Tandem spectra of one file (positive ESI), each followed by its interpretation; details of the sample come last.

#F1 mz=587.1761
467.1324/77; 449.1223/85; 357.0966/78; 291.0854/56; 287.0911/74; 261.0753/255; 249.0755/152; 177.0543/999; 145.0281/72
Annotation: Likely formula C29H30O13 ([M+H]+, ion C29H31O13+). It comes off at 5.6 min.
Ranked candidates for C29H30O13 [M+H]+: 0.20 COc1cc(-c2c(C)cc(O)cc2OC2OC(COC(=O)C=Cc3ccc(O)c(OC)c3)C(O)C(O)C2O)oc(=O)c1; 0.12 COc1cc(-c2c(C)cc(O)cc2OC2OC(CO)C(O)C(O)C2OC(=O)C=Cc2ccc(O)c(OC)c2)oc(=O)c1 (in silico); 0.68 none of these
Peak assignments: 145.0281: C9H5O2+; 177.0543: C10H9O3+; 249.0755: C13H13O5+; 261.0753: C14H13O5+; 287.0911: C16H15O5+; 291.0854: C15H15O6+; 357.0966: C19H17O7+; 449.1223: C25H21O8+; 467.1324: C25H23O9+

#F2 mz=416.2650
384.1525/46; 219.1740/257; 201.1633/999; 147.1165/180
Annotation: Likely formula C21H34O7 ([M+NH4]+, ion C21H38NO7+). Likely class: Prenol lipids. It comes off at 5.8 min.
Peak assignments: 147.1165: C11H15+; 201.1633: C15H21+; 219.1740: C15H23O+

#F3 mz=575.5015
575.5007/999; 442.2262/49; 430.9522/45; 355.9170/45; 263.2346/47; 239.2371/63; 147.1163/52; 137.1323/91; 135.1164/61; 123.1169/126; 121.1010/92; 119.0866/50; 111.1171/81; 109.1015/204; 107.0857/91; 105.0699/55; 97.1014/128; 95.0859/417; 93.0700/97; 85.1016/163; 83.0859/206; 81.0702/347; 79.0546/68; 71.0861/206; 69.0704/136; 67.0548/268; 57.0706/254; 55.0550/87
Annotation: Likely formula C37H68O5 ([M+H-H2O]+, ion C37H67O4+). Likely class: Glycerolipids. It comes off at 7.4 min.
Peak assignments: 55.0550: C4H7+; 57.0706: C4H9+; 67.0548: C5H7+; 69.0704: C5H9+; 71.0861: C5H11+; 79.0546: C6H7+; 81.0702: C6H9+; 83.0859: C6H11+; 85.1016: C6H13+; 93.0700: C7H9+; 95.0859: C7H11+; 97.1014: C7H13+; 105.0699: C8H9+; 107.0857: C8H11+; 109.1015: C8H13+; 111.1171: C8H15+; 119.0866: C9H11+; 121.1010: C9H13+; 123.1169: C9H15+; 135.1164: C10H15+; 137.1323: C10H17+; 147.1163: C11H15+; 239.2371: C16H31O+; 575.5007: C37H67O4+ precursor

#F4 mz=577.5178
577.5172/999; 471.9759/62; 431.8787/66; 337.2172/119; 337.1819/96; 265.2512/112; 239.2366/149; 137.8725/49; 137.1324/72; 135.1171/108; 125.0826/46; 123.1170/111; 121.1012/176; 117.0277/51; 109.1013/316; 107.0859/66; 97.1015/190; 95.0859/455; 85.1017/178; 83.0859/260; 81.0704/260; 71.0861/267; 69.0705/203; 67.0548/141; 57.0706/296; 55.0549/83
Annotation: Best ion formula, uncertain: C37H69O4+. It comes off at 7.4 min.
Peak assignments: 55.0549: C4H7+; 57.0706: C4H9+; 67.0548: C5H7+; 69.0705: C5H9+; 71.0861: C5H11+; 81.0704: C6H9+; 83.0859: C6H11+; 85.1017: C6H13+; 95.0859: C7H11+; 97.1015: C7H13+; 107.0859: C8H11+; 109.1013: C8H13+; 121.1012: C9H13+; 123.1170: C9H15+; 135.1171: C10H15+; 137.1324: C10H17+; 239.2366: C16H31O+; 577.5172: C37H69O4+ precursor

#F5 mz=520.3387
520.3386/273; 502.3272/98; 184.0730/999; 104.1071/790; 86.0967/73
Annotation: LPC 18:2, C26H50NO7P, [M+H]+; lysophosphatidylcholine by its class-specific fragments. The chain is known only by its carbons and double bonds. It comes off at 8.1 min.
Peak assignments: 86.0967: C5H12N+; 104.1071: C5H14NO+; 184.0730: C5H15NO4P+; 502.3272: C26H49NO6P+ loss of H2O; 520.3386: C26H51NO7P+ precursor

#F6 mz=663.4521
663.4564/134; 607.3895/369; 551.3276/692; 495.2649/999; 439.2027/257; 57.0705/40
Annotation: [M+H]+ of Tris(2,4-di-tert-butylphenyl)phosphate (C42H63O4P); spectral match. CC(C)(C)c1ccc(OP(=O)(Oc2ccc(C(C)(C)C)cc2C(C)(C)C)Oc2ccc(C(C)(C)C)cc2C(C)(C)C)c(C(C)(C)C)c1. (Organic acids and derivatives / Organic phosphoric acids and derivatives). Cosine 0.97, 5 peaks. It comes off at 8.2 min.
Peak assignments: 439.2027: C26H32O4P+; 495.2649: C30H40O4P+; 551.3276: C34H48O4P+; 607.3895: C38H56O4P+ loss of C4H8; 663.4564: C42H64O4P+ precursor

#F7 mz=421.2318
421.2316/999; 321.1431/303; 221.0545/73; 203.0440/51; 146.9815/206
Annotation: Likely formula C18H39O7P ([M+Na]+, ion C18H39NaO7P+). Likely class: Organic phosphoric acids and derivatives. It comes off at 8.2 min.
Ranked candidates for C18H39O7P [M+Na]+: 0.17 Tri(butoxyethyl)phosphate, CCCCOCCOP(=O)(OCCOCCCC)OCCOCCCC; 0.83 none of these
Peak assignments: 146.9815: C2H5NaO4P+; 203.0440: C6H13NaO4P+; 221.0545: C6H15NaO5P+; 321.1431: C12H27NaO6P+; 421.2316: C18H39NaO7P+ precursor

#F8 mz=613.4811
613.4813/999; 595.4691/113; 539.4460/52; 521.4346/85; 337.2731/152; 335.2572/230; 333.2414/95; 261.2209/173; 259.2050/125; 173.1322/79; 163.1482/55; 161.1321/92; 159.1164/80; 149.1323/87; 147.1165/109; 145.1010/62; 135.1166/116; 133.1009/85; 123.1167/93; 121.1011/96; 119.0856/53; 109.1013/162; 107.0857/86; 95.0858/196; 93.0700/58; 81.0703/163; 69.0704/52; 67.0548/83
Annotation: Composition C39H65O5+; not identified further. Likely class: Glycerolipids. It comes off at 8.3 min.
Peak assignments: 67.0548: C5H7+; 69.0704: C5H9+; 81.0703: C6H9+; 93.0700: C7H9+; 95.0858: C7H11+; 107.0857: C8H11+; 109.1013: C8H13+; 119.0856: C9H11+; 121.1011: C9H13+; 123.1167: C9H15+; 133.1009: C10H13+; 135.1166: C10H15+; 145.1010: C11H13+; 147.1165: C11H15+; 149.1323: C11H17+; 159.1164: C12H15+; 161.1321: C12H17+; 163.1482: C12H19+; 173.1322: C13H17+; 259.2050: C18H27O+; 261.2209: C18H29O+; 333.2414: C21H33O3+; 335.2572: C21H35O3+; 337.2731: C21H37O3+; 521.4346: C36H57O2+ loss of C3H8O3; 539.4460: C36H59O3+ loss of C3H6O2; 613.4813: C39H65O5+ precursor

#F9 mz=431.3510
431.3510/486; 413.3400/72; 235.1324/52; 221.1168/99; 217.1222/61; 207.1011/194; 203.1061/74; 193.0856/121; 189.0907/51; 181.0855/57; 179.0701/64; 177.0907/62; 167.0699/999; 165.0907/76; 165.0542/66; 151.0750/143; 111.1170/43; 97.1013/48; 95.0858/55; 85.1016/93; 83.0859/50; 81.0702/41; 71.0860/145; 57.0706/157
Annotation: Composition C28H47O3+; not identified further. Likely class: Prenol lipids. It comes off at 8.4 min.
Peak assignments: 57.0706: C4H9+; 71.0860: C5H11+; 81.0702: C6H9+; 83.0859: C6H11+; 85.1016: C6H13+; 95.0858: C7H11+; 97.1013: C7H13+; 111.1170: C8H15+; 151.0750: C9H11O2+; 165.0542: C9H9O3+; 165.0907: C10H13O2+; 167.0699: C9H11O3+; 177.0907: C11H13O2+; 179.0701: C10H11O3+; 181.0855: C10H13O3+; 189.0907: C12H13O2+; 193.0856: C11H13O3+; 203.1061: C13H15O2+; 207.1011: C12H15O3+; 217.1222: C14H17O2+; 221.1168: C13H17O3+; 235.1324: C14H19O3+; 413.3400: C28H45O2+ loss of H2O; 431.3510: C28H47O3+ precursor

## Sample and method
Organism or sample type: Aloe camperi
Acquired on: Orbitrap Fusion
Study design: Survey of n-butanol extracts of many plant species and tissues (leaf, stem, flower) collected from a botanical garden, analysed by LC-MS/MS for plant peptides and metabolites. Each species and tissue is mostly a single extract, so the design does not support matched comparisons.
Setting: botanical garden, adult live plants
Material: stem
Data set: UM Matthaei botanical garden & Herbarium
Tags: Plant peptides
Repository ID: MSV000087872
